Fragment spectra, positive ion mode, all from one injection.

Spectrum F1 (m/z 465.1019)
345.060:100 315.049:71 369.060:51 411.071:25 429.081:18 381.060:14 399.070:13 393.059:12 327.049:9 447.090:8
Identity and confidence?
Composition C21H21O12+; not identified further. Confidence 1.00. Retention 116 s.

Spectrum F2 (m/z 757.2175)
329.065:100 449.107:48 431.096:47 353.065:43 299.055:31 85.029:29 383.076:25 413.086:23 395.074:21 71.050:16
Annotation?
Composition C33H41O20+; not identified further. Confidence 1.00. Retention 120 s.

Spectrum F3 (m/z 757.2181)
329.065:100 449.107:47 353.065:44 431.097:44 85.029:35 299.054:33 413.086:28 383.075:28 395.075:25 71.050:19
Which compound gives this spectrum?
Composition C33H41O20+; not identified further. Confidence 1.00. Retention 215 s.

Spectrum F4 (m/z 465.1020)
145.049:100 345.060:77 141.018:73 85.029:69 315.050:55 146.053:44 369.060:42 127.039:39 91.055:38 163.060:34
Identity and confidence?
Composition C21H21O12+; not identified further. Confidence 1.00. Retention 204 s.

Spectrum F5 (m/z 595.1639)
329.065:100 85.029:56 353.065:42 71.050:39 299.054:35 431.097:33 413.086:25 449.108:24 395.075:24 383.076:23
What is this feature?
Fragment formulas: 353.065 C19H13O7+, 329.065 C17H13O7+, 85.029 C4H5O2+. Composition C27H31O15+; not identified further. Confidence 1.00. Retention 216 s.

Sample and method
Species: Albuca bracteata
Mass spectrometer: Orbitrap Fusion
Material: flower
Setting: botanical garden, adult live plants
Title: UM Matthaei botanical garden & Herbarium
